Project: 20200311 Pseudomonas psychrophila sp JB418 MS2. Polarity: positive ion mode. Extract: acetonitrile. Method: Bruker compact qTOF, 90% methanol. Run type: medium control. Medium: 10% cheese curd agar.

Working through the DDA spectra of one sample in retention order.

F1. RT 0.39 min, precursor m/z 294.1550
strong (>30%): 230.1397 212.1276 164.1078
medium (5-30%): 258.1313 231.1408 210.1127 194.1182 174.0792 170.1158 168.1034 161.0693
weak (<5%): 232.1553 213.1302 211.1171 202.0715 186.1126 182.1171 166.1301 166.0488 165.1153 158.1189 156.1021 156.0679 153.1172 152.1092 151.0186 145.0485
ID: Ion C12H24NO7+, likely [M+H]+ of C12H23NO7; structure open. Class: Carboxylic acids and derivatives. Estimated probability 0.93.
Assigned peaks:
230.1397 C11H20NO4+
212.1276 C11H18NO3+
210.1127 C11H16NO3+
194.1182 C11H16NO2+
164.1078 C10H14NO+
Possible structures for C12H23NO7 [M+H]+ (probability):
CC(C)CC(NC(C=O)C(O)C(O)C(O)CO)C(=O)O: 0.06
CC(C)CC(NCC(=O)C(O)C(O)C(O)CO)C(=O)O: 0.05
not listed: 0.89

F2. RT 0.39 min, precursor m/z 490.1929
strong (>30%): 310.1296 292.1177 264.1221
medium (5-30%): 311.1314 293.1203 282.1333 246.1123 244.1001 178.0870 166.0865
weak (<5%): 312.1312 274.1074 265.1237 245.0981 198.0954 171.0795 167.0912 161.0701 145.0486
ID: Ion C21H32NO12+, likely [M+H]+ of C21H31NO12; structure open. Estimated probability 0.98.
Assigned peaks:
310.1296 C15H20NO6+
292.1177 C15H18NO5+
282.1333 C14H20NO5+
264.1221 C14H18NO4+
246.1123 C14H16NO3+
178.0870 C10H12NO2+
166.0865 C9H12NO2+
Possible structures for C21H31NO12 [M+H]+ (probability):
O=C(O)C(Cc1ccccc1)NCC1(O)OCC(O)C(OC2OC(CO)C(O)C(O)C2O)C1O: 0.24
O=C(O)C(Cc1ccccc1)NCC1(O)OC(CO)C(OC2OC(CO)C(O)C(O)C2O)C1O (in silico): 0.06
not listed: 0.70

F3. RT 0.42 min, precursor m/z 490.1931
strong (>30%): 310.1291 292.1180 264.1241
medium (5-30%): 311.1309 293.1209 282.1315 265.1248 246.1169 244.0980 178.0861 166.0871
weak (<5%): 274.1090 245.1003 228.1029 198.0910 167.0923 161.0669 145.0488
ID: Ion C21H32NO12+, likely [M+H]+ of C21H31NO12; structure open. Class: Carboxylic acids and derivatives. Estimated probability 0.98.
Assigned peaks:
310.1291 C15H20NO6+
292.1180 C15H18NO5+
264.1241 C14H18NO4+
244.0980 C14H14NO3+
178.0861 C10H12NO2+
166.0871 C9H12NO2+
Possible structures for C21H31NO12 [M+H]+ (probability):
O=C(O)C(Cc1ccccc1)NCC1(O)OCC(O)C(OC2OC(CO)C(O)C(O)C2O)C1O: 0.24
O=C(O)C(Cc1ccccc1)NCC1(O)OC(CO)C(OC2OC(CO)C(O)C(O)C2O)C1O (in silico): 0.06
not listed: 0.70

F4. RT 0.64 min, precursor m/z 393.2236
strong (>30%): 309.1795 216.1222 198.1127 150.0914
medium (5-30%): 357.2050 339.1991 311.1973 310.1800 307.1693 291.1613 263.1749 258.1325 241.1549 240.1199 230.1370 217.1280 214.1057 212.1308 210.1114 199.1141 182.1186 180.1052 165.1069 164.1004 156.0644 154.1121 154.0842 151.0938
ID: Ion C17H33N2O8+, likely [M+H]+ of C17H32N2O8; structure open. Estimated probability 0.92.
Assigned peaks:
339.1991 C15H31O8+
311.1973 C16H27N2O4+
309.1795 C16H25N2O4+
263.1749 C15H23N2O2+
258.1325 C12H20NO5+
241.1549 C12H21N2O3+
230.1370 C11H20NO4+
216.1222 C10H18NO4+
212.1308 C14H16N2+•
210.1114 C11H16NO3+
198.1127 C10H16NO3+
182.1186 C10H16NO2+
156.0644 C7H10NO3+
150.0914 C9H12NO+

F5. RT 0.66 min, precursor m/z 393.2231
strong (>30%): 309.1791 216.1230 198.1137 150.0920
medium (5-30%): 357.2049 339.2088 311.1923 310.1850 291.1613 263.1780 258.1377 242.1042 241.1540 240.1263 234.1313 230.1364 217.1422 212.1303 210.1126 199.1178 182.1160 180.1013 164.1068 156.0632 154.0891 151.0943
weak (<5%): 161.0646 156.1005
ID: Ion C17H33N2O8+, likely [M+H]+ of C17H32N2O8; structure open. Class: Carboxylic acids and derivatives. Estimated probability 0.94.
Assigned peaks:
309.1791 C16H25N2O4+
258.1377 C15H18N2O2+•
241.1540 C12H21N2O3+
217.1422 C11H21O4+
216.1230 C10H18NO4+
212.1303 C14H16N2+•
210.1126 C11H16NO3+
198.1137 C13H14N2+•
180.1013 C10H14NO2+
164.1068 C10H14NO+
150.0920 C9H12NO+

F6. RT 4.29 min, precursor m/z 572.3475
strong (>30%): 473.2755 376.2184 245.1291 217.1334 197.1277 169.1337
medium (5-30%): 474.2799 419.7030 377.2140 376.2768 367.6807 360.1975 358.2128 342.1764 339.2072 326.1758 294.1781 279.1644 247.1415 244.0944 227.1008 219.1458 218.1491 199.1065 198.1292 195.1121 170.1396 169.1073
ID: Ion C30H46N5O6+, likely [M+H]+ of C30H45N5O6; structure open. Class: Polypeptides. Estimated probability 0.95.
Assigned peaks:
473.2755 C25H37N4O5+
376.2184 C15H30N5O6+
358.2128 C20H28N3O3+
342.1764 C14H24N5O5+
339.2072 C21H27N2O2+
326.1758 C20H24NO3+
294.1781 C10H24N5O5+
279.1644 C10H23N4O5+
245.1291 C14H17N2O2+
219.1458 C8H19N4O3+
218.1491 C9H20N3O3+
217.1334 C13H17N2O+
197.1277 C10H17N2O2+
195.1121 C10H15N2O2+
169.1337 C9H17N2O+
169.1073 C7H13N4O+
Possible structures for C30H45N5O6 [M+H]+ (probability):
CC(C)CC(NC(=O)C(Cc1ccccc1)NC(=O)C1CCCN1C(=O)C1CCCN1C(=O)C(N)C(C)C)C(=O)O: 0.45
CCC(C)C(NC(=O)C(Cc1ccccc1)NC(=O)C1CCCN1C(=O)C1CCCN1C(=O)C(N)C(C)C)C(=O)O (in silico): 0.04
not listed: 0.51

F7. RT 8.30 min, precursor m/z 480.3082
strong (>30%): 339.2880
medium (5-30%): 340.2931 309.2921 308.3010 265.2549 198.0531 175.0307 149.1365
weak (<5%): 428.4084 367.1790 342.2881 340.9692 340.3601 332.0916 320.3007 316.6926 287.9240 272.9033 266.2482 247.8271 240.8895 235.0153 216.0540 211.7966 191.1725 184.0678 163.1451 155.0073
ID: Level 3: LPE 18:1 | C23H46NO7P | [M+H]+.
Assigned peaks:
339.2880 C21H39O3+
198.0531 C5H13NO5P+

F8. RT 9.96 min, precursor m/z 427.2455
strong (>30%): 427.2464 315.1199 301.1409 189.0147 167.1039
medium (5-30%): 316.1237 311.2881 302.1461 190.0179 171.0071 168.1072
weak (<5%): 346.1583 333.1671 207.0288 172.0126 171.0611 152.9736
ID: Ion C24H36NaO5+, likely [M+Na]+ of C24H36O5; structure open. Class: Benzene and substituted derivatives. Estimated probability 0.95.
Assigned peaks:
427.2464 C24H36NaO5+ precursor
315.1199 C16H20NaO5+
301.1409 C16H22NaO4+
189.0147 C8H6NaO4+
167.1039 C8H16NaO2+
Possible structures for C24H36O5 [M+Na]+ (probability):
CCCCC(CC)COC(=O)c1ccccc1C(=O)OCC(CC)CCC(C)=O (in silico): 0.08
2-O-octanoyl 1-O-octyl benzene-1,2-dicarboxylate, CCCCCCCCOC(=O)c1ccccc1C(=O)OC(=O)CCCCCCC: 0.05
not listed: 0.87

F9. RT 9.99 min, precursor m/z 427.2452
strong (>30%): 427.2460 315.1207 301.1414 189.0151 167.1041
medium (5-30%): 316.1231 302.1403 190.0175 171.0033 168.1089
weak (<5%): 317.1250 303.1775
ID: Ion C24H36NaO5+, likely [M+Na]+ of C24H36O5; structure open. Estimated probability 0.96.
Assigned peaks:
427.2460 C24H36NaO5+ precursor
315.1207 C16H20NaO5+
189.0151 C8H6NaO4+
167.1041 C8H16NaO2+
Possible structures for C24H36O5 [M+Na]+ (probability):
CCCCC(CC)COC(=O)c1ccccc1C(=O)OCC(CC)CCC(C)=O (in silico): 0.08
2-O-octanoyl 1-O-octyl benzene-1,2-dicarboxylate, CCCCCCCCOC(=O)c1ccccc1C(=O)OC(=O)CCCCCCC: 0.05
not listed: 0.87

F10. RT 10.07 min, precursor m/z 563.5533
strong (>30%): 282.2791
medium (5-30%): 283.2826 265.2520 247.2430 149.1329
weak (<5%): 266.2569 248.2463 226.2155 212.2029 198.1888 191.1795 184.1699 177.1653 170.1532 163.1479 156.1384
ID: Ion formula C36H71N2O2+; adduct and structure open. Class: Fatty Acyls. Estimated probability 1.00.
Assigned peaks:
282.2791 C18H36NO+
265.2520 C18H33O+
247.2430 C18H31+
149.1329 C11H17+

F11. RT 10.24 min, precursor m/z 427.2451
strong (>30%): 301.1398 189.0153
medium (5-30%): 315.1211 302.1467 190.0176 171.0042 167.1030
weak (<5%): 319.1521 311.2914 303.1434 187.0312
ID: Ion C24H36NaO5+, likely [M+Na]+ of C24H36O5; structure open. Class: Benzene and substituted derivatives. Estimated probability 0.99.
Assigned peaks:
315.1211 C16H20NaO5+
302.1467 C16H23NaO4+•
301.1398 C16H22NaO4+
189.0153 C8H6NaO4+
167.1030 C8H16NaO2+
Possible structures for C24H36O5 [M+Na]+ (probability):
2-O-octanoyl 1-O-octyl benzene-1,2-dicarboxylate, CCCCCCCCOC(=O)c1ccccc1C(=O)OC(=O)CCCCCCC: 0.49
CCCCC(CC)COC(=O)c1ccccc1C(=O)OC(=O)C(CC)CCCC (in silico): 0.03
not listed: 0.48

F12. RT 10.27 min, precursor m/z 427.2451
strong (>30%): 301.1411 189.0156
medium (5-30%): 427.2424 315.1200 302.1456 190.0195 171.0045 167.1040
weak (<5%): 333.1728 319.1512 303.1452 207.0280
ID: Ion C24H36NaO5+, likely [M+Na]+ of C24H36O5; structure open. Class: Benzene and substituted derivatives. Estimated probability 0.99.
Assigned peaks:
427.2424 C24H36NaO5+ precursor
315.1200 C16H20NaO5+
301.1411 C16H22NaO4+
189.0156 C8H6NaO4+
167.1040 C8H16NaO2+
Possible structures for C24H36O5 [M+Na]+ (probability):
2-O-octanoyl 1-O-octyl benzene-1,2-dicarboxylate, CCCCCCCCOC(=O)c1ccccc1C(=O)OC(=O)CCCCCCC: 0.49
CCCCC(CC)COC(=O)c1ccccc1C(=O)OC(=O)C(CC)CCCC (in silico): 0.03
not listed: 0.48

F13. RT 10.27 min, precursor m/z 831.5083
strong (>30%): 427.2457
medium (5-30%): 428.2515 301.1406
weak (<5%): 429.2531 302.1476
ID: Ion formula C48H72NaO10+; adduct and structure open. Class: Benzene and substituted derivatives. Estimated probability 0.99.
Assigned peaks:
301.1406 C16H22NaO4+

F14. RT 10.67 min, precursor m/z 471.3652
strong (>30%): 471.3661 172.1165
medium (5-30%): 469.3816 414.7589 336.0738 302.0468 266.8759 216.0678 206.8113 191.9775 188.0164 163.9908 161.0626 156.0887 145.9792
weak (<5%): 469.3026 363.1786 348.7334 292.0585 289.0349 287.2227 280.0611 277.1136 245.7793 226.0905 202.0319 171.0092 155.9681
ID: Not annotated.

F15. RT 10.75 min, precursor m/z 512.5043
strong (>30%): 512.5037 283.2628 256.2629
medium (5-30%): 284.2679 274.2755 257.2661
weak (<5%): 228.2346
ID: Ion formula C32H66NO3+; adduct and structure open. Estimated probability 0.99.
Assigned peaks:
512.5037 C32H66NO3+ precursor
283.2628 C18H35O2+
274.2755 C16H36NO2+
256.2629 C16H34NO+

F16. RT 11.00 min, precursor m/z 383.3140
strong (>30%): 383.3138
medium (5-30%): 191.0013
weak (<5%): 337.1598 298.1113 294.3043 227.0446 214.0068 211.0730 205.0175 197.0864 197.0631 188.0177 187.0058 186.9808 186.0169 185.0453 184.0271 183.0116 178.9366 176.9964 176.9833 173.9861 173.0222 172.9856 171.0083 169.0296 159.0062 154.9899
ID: Not annotated.

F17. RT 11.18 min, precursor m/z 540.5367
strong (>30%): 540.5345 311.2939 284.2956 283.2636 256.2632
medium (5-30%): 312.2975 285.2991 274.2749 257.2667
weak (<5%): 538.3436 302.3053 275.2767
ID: Ion formula C34H70NO3+; adduct and structure open. Estimated probability 0.99.
Assigned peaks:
540.5345 C34H70NO3+ precursor
311.2939 C20H39O2+
284.2956 C18H38NO+
283.2636 C18H35O2+
274.2749 C16H36NO2+
256.2632 C16H34NO+

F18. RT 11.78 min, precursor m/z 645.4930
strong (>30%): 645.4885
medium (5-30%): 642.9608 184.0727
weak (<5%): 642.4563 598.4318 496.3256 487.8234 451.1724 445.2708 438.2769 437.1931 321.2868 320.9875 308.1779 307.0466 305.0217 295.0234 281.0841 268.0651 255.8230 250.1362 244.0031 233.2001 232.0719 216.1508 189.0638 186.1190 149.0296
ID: Lipid: SM 30:2;O2 (C35H69N2O6P, [M+H]+).
Assigned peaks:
645.4885 C35H70N2O6P+ precursor
598.4318 C34H63O6P+•
445.2708 C23H42O6P+
233.2001 C15H25N2+
232.0719 C9H15NO4P+
189.0638 C3H14N2O5P+
184.0727 C5H15NO4P+
